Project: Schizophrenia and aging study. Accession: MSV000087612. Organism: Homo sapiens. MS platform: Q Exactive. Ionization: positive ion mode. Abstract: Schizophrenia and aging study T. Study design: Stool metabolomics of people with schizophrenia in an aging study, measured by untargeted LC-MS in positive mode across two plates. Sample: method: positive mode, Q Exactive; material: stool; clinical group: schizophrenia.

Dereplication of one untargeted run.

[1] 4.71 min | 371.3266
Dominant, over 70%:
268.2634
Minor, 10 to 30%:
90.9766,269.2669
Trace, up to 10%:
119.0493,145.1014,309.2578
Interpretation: Composition C21H43N2O3+; not identified further. Confidence 0.99.
Assigned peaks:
268.2634 C17H34NO+ (C4H9NO2 lost)
145.1014 C11H13+
119.0493 C8H7O+

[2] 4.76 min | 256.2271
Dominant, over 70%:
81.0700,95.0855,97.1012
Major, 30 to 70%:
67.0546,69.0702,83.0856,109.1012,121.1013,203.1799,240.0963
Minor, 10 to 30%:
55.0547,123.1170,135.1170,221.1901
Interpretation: Composition C15H30NO2+; not identified further. Confidence 1.00.
Assigned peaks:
221.1901 C15H25O+ (H2O + NH3 lost)
203.1799 C15H23+ (2 H2O + NH3 lost)
135.1170 C10H15+ (C5H15NO2 lost)
123.1170 C9H15+ (C6H15NO2 lost)
121.1013 C9H13+ (C6H17NO2 lost)
109.1012 C8H13+ (C7H17NO2 lost)
97.1012 C7H13+ (C8H17NO2 lost)
95.0855 C7H11+ (C8H19NO2 lost)
83.0856 C6H11+ (C9H19NO2 lost)
81.0700 C6H9+ (C9H21NO2 lost)
69.0702 C5H9+ (C10H21NO2 lost)
67.0546 C5H7+ (C10H23NO2 lost)
55.0547 C4H7+

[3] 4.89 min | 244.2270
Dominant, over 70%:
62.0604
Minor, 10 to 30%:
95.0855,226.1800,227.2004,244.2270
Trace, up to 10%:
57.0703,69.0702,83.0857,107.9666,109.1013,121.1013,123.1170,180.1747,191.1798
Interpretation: Level 3: NAE 12:0 | C14H29NO2 | [M+H]+. The spectrum gives chain length, not branching or attachment site.
Assigned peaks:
244.2270 C14H30NO2+ precursor
227.2004 C14H27O2+ (NH3 lost)
191.1798 C14H23+ (2 H2O + NH3 lost)
180.1747 C12H22N+ (C2H8O2 lost)
123.1170 C9H15+ (C5H15NO2 lost)
121.1013 C9H13+ (C5H17NO2 lost)
109.1013 C8H13+ (C6H17NO2 lost)
95.0855 C7H11+ (C7H19NO2 lost)
83.0857 C6H11+ (C8H19NO2 lost)
69.0702 C5H9+ (C9H21NO2 lost)
62.0604 C2H8NO+ (C12H22O lost)
57.0703 C4H9+ (C10H21NO2 lost)

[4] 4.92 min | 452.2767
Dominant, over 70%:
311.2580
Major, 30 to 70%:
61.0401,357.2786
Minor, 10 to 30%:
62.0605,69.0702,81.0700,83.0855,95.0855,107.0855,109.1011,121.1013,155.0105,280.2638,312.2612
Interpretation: Level 3: LPE 16:1 | C21H42NO7P | [M+H]+. The chain is known only by its carbons and double bonds.
Assigned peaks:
311.2580 C19H35O3+ (C2H8NO4P lost)
280.2638 C18H34NO+ (C3H9O6P lost)
155.0105 C3H8O5P+
121.1013 C9H13+
109.1011 C8H13+
107.0855 C8H11+
95.0855 C7H11+
83.0855 C6H11+
81.0700 C6H9+
69.0702 C5H9+
62.0605 C2H8NO+

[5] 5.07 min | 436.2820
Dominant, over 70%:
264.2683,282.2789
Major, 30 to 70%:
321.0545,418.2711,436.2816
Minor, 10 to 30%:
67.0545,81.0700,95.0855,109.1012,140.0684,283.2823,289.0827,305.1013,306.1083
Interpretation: Composition C21H43NO6P+; not identified further. Confidence 0.97.
Assigned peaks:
436.2816 C21H43NO6P+ precursor
418.2711 C21H41NO5P+ (H2O lost)
282.2789 C18H36NO+ (C3H7O5P lost)
264.2683 C18H34N+ (C3H9O6P lost)
109.1012 C8H13+
95.0855 C7H11+
81.0700 C6H9+
67.0545 C5H7+

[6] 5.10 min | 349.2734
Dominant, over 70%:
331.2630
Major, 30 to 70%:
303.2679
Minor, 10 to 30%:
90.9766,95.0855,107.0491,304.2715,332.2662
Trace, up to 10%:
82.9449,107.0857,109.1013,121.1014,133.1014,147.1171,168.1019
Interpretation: Composition C22H37O3+; not identified further. Confidence 1.00.
Assigned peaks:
331.2630 C22H35O2+ (H2O lost)
303.2679 C21H35O+ (CH2O2 lost)
147.1171 C11H15+
133.1014 C10H13+
121.1014 C9H13+
109.1013 C8H13+
107.0857 C8H11+
107.0491 C7H7O+
95.0855 C7H11+

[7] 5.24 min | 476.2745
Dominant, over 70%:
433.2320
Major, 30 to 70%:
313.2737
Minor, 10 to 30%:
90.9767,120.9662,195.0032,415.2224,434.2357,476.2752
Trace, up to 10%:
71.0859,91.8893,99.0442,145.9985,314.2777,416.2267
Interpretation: C21H44NO7P, [M+Na]+: LPE 16:0 or an isomer (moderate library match). The spectrum gives chain length, not branching or attachment site.
Assigned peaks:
476.2752 C21H44NNaO7P+ precursor
433.2320 C19H39NaO7P+ (C2H5N lost)
415.2224 C19H37NaO6P+ (C2H7NO lost)
313.2737 C19H37O3+ (C2H7NNaO4P lost)
195.0032 C3H9NaO6P+
145.9985 C2H6NNaO3P+

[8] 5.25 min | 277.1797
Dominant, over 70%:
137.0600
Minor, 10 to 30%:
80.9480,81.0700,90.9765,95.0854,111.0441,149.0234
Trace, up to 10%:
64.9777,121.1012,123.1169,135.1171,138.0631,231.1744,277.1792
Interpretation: Composition C17H25O3+; not identified further. Confidence 1.00.
Chance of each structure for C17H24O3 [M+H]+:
shogaol, CCCCCC=CC(=O)CCc1ccc(O)c(OC)c1 23%
other 77%
Assigned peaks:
277.1792 C17H25O3+ precursor
231.1744 C16H23O+ (CH2O2 lost)
149.0234 C8H5O3+ (C9H20 lost)
137.0600 C8H9O2+ (C9H16O lost)
135.1171 C10H15+ (C7H10O3 lost)
123.1169 C9H15+ (C8H10O3 lost)
121.1012 C9H13+ (C8H12O3 lost)
111.0441 C6H7O2+ (C11H18O lost)
95.0854 C7H11+ (C10H14O3 lost)
81.0700 C6H9+ (C11H16O3 lost)

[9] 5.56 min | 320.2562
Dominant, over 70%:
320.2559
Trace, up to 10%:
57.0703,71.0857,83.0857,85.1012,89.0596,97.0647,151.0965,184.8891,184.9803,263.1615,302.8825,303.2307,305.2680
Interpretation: Composition C18H35NNaO2+; not identified further. Another ion of the same compound would help confirm this. Confidence 0.98.
Assigned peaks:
320.2559 C18H35NNaO2+ precursor
303.2307 C18H32NaO2+ (NH3 lost)
97.0647 C6H9O+
85.1012 C6H13+
83.0857 C6H11+
71.0857 C5H11+
57.0703 C4H9+

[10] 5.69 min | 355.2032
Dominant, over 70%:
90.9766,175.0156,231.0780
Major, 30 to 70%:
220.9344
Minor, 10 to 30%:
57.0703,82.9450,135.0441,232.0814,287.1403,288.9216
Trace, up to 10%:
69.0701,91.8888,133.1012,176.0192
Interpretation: Composition C21H32KO2+; not identified further. Another ion of the same compound would help confirm this. Confidence 0.92.
Assigned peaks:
287.1403 C16H24KO2+ (C5H8 lost)
231.0780 C12H16KO2+ (C9H16 lost)
175.0156 C8H8KO2+ (C13H24 lost)
135.0441 C8H7O2+
133.1012 C10H13+
69.0701 C5H9+
57.0703 C4H9+

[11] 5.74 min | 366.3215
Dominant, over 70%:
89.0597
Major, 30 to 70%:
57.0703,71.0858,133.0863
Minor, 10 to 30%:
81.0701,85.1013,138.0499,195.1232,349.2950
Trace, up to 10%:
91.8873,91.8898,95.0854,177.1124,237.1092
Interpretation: Ion C19H44NO5+, likely [M+NH4]+ of C19H40O5; structure open. Likely class: Organooxygen compounds. Confidence 0.95.
Chance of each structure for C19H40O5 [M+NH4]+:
2-[2-[2-(2-undecoxyethoxy)ethoxy]ethoxy]ethanol, CCCCCCCCCCCOCCOCCOCCOCCO 50%
2-[2-[2-[2-(9-methyldecoxy)ethoxy]ethoxy]ethoxy]ethanol, CC(C)CCCCCCCCOCCOCCOCCOCCO 4%
other 46%
Assigned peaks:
349.2950 C19H41O5+ (NH3 lost)
195.1232 C8H19O5+ (C11H25N lost)
95.0854 C7H11+
85.1013 C6H13+
81.0701 C6H9+
71.0858 C5H11+
57.0703 C4H9+

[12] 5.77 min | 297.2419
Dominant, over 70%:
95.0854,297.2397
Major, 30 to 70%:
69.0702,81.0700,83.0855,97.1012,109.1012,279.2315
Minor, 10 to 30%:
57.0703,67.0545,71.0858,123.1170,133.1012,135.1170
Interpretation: [M+H]+ of C18H32O3. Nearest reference: FA 18:2;O; the fit is partial. Compound class: fatty acid.
Assigned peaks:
297.2397 C18H33O3+ precursor
279.2315 C18H31O2+ (H2O lost)
135.1170 C10H15+ (C8H18O3 lost)
133.1012 C10H13+ (C8H20O3 lost)
123.1170 C9H15+ (C9H18O3 lost)
109.1012 C8H13+ (C10H20O3 lost)
97.1012 C7H13+
95.0854 C7H11+
83.0855 C6H11+
81.0700 C6H9+
71.0858 C5H11+
69.0702 C5H9+
67.0545 C5H7+
57.0703 C4H9+

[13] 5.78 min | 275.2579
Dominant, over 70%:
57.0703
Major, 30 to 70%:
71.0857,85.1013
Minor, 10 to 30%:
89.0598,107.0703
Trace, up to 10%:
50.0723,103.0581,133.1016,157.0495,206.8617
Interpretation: Composition C16H35O3+; not identified further. Likely class: Organooxygen compounds. Confidence 1.00.
Assigned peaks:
107.0703 C4H11O3+ (C12H24 lost)
85.1013 C6H13+ (C10H22O3 lost)
71.0857 C5H11+
57.0703 C4H9+

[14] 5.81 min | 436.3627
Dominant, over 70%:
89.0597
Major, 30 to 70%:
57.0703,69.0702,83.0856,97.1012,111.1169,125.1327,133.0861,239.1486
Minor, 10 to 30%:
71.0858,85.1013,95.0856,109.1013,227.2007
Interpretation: Ion C23H50NO6+, likely [M+NH4]+ of C23H46O6; structure open. Likely class: Organooxygen compounds. Confidence 0.91.
Chance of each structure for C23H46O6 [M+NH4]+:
CCCCCCCCCCCC1COCCOCCOCCOCCOCCO1 (in silico) 7%
CCCCCCCCCCCC=COCCOCCOCCOCCOCCO (in silico) 5%
other 88%
Assigned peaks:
239.1486 C10H23O6+ (C13H27N lost)
227.2007 C14H27O2+
125.1327 C9H17+
111.1169 C8H15+
109.1013 C8H13+
97.1012 C7H13+
95.0856 C7H11+
85.1013 C6H13+
83.0856 C6H11+
71.0858 C5H11+
69.0702 C5H9+
57.0703 C4H9+

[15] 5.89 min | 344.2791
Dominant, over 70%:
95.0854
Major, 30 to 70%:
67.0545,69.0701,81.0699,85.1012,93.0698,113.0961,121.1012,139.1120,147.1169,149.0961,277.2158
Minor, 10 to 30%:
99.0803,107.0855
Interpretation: Composition C19H38NO4+; not identified further. Confidence 1.00.
Assigned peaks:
277.2158 C18H29O2+ (CH9NO2 lost)
149.0961 C10H13O+ (C9H25NO3 lost)
147.1169 C11H15+ (C8H23NO4 lost)
139.1120 C9H15O+
121.1012 C9H13+
113.0961 C7H13O+
107.0855 C8H11+
99.0803 C6H11O+
95.0854 C7H11+
93.0698 C7H9+
85.1012 C6H13+
81.0699 C6H9+
69.0701 C5H9+
67.0545 C5H7+

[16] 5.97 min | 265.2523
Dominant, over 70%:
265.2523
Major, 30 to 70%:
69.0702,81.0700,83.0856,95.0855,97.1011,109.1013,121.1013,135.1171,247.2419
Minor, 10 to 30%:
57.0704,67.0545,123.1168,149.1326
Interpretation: Composition C18H33O+; not identified further. Likely class: Fatty Acyls. Confidence 1.00.
Assigned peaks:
265.2523 C18H33O+ precursor
247.2419 C18H31+ (H2O lost)
149.1326 C11H17+ (C7H16O lost)
135.1171 C10H15+ (C8H18O lost)
123.1168 C9H15+ (C9H18O lost)
121.1013 C9H13+ (C9H20O lost)
109.1013 C8H13+ (C10H20O lost)
97.1011 C7H13+ (C11H20O lost)
95.0855 C7H11+ (C11H22O lost)
83.0856 C6H11+ (C12H22O lost)
81.0700 C6H9+ (C12H24O lost)
69.0702 C5H9+ (C13H24O lost)
67.0545 C5H7+ (C13H26O lost)
57.0704 C4H9+

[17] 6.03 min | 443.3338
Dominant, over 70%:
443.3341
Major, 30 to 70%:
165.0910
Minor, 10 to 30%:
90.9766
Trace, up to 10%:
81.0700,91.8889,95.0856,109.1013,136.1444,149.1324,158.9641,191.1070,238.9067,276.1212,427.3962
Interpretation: Ion C23H48NaO6+, likely [M+Na]+ of C23H48O6; structure open. Likely class: Organooxygen compounds. Another ion of the same compound would help confirm this. Confidence 0.92.
Assigned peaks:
443.3341 C23H48NaO6+ precursor
165.0910 C10H13O2+
149.1324 C11H17+
109.1013 C8H13+
95.0856 C7H11+
81.0700 C6H9+

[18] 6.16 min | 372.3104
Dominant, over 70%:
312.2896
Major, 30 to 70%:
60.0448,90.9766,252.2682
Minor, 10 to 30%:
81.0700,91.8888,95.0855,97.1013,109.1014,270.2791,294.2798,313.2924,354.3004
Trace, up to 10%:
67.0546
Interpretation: Composition C21H42NO4+; not identified further. Confidence 0.99.
Assigned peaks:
354.3004 C21H40NO3+ (H2O lost)
312.2896 C19H38NO2+ (C2H4O2 lost)
294.2798 C19H36NO+ (C2H6O3 lost)
270.2791 C17H36NO+ (C4H6O3 lost)
252.2682 C17H34N+ (C4H8O4 lost)
109.1014 C8H13+
97.1013 C7H13+
95.0855 C7H11+
81.0700 C6H9+
67.0546 C5H7+
60.0448 C2H6NO+

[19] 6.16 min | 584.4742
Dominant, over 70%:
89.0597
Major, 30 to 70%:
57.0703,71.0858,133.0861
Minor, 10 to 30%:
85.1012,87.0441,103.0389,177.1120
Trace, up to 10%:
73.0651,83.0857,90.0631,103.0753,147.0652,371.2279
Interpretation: Ion C30H66NO9+, likely [M+NH4]+ of C30H62O9; structure open. Confidence 0.97.
Chance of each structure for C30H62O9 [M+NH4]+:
CCCCCCCCCCCCCCOCCOCCOCCOCCOCCOCCOCCOCCO 50%
other 50%
Assigned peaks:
371.2279 C16H35O9+
177.1120 C8H17O4+
147.0652 C6H11O4+
133.0861 C6H13O3+
103.0753 C5H11O2+
103.0389 C4H7O3+
89.0597 C4H9O2+
87.0441 C4H7O2+
85.1012 C6H13+
83.0857 C6H11+
73.0651 C4H9O+
71.0858 C5H11+
57.0703 C4H9+

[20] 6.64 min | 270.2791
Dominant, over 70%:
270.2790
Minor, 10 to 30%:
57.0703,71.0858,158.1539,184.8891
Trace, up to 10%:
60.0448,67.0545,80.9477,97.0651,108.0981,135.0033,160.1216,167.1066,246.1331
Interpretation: Ion C17H36NO+, likely [M+H]+ of C17H35NO; structure open. Confidence 0.92.
Chance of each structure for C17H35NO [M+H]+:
N-octylnonanamide, CCCCCCCCNC(=O)CCCCCCCC 14%
N,N-bis(2-ethylhexyl)formamide, CCCCC(CC)CN(C=O)CC(CC)CCCC 12%
N,N-dioctylformamide, CCCCCCCCN(C=O)CCCCCCCC 4%
7-methyl-N-octyloctanamide, CCCCCCCCNC(=O)CCCCCC(C)C 4%
other 66%
Assigned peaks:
270.2790 C17H36NO+ precursor
158.1539 C9H20NO+ (C8H16 lost)
97.0651 C6H9O+ (C11H27N lost)
71.0858 C5H11+ (C12H25NO lost)
67.0545 C5H7+
60.0448 C2H6NO+
57.0703 C4H9+

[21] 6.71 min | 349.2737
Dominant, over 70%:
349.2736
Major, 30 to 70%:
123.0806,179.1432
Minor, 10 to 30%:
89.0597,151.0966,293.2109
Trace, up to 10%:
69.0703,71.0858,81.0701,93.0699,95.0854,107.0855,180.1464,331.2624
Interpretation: Composition C22H37O3+; not identified further. Confidence 0.98.
Assigned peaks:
349.2736 C22H37O3+ precursor
331.2624 C22H35O2+ (H2O lost)
293.2109 C18H29O3+ (C4H8 lost)
179.1432 C12H19O+ (C10H18O2 lost)
123.0806 C8H11O+
107.0855 C8H11+
95.0854 C7H11+
93.0699 C7H9+
81.0701 C6H9+
71.0858 C5H11+
69.0703 C5H9+

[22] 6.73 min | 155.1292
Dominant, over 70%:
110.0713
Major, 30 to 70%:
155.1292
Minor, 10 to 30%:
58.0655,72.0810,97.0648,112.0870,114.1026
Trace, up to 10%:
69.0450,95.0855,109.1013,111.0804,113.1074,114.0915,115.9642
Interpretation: Composition C7H15N4+; not identified further. Confidence 1.00.
Assigned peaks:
155.1292 C7H15N4+ precursor
114.1026 C5H12N3+ (C2H3N lost)
113.1074 C6H13N2+ (CH2N2 lost)
112.0870 C5H10N3+ (C2H5N lost)
110.0713 C5H8N3+ (C2H7N lost)
72.0810 C4H10N+ (C3H5N3 lost)
69.0450 C3H5N2+ (C4H10N2 lost)
58.0655 C3H8N+ (C4H7N3 lost)

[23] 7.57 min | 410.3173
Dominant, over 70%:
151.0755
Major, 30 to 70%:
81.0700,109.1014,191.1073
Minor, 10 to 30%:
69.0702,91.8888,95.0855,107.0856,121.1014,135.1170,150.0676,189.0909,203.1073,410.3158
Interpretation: Level 4: C28H42O2+.
Assigned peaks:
410.3158 C28H42O2+ precursor
203.1073 C13H15O2+
191.1073 C12H15O2+
189.0909 C12H13O2+
151.0755 C9H11O2+
150.0676 C9H10O2+•
135.1170 C10H15+
121.1014 C9H13+
109.1014 C8H13+
107.0856 C8H11+
95.0855 C7H11+
81.0700 C6H9+
69.0702 C5H9+

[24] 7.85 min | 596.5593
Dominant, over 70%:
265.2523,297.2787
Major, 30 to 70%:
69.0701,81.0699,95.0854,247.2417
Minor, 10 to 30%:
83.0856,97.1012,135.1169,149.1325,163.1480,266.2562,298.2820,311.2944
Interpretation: Ion C37H74NO4+, likely [M+NH4]+ of C37H70O4; structure open. Likely class: Fatty Acyls. Confidence 0.97.
Assigned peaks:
311.2944 C20H39O2+
297.2787 C19H37O2+
265.2523 C18H33O+
247.2417 C18H31+
163.1480 C12H19+
149.1325 C11H17+
135.1169 C10H15+
97.1012 C7H13+
95.0854 C7H11+
83.0856 C6H11+
81.0699 C6H9+
69.0701 C5H9+

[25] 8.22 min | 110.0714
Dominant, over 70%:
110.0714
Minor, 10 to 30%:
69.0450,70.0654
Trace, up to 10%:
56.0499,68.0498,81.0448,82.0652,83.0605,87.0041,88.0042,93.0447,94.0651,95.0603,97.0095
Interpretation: Composition C5H8N3+; not identified further. Confidence 1.00.
Assigned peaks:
110.0714 C5H8N3+ precursor
93.0447 C5H5N2+ (NH3 lost)
83.0605 C4H7N2+ (HCN lost)
81.0448 C4H5N2+ (CH3N lost)
70.0654 C4H8N+ (CN2 lost)
69.0450 C3H5N2+ (C2H3N lost)
68.0498 C4H6N+ (CH2N2 lost)
56.0499 C3H6N+ (C2H2N2 lost)
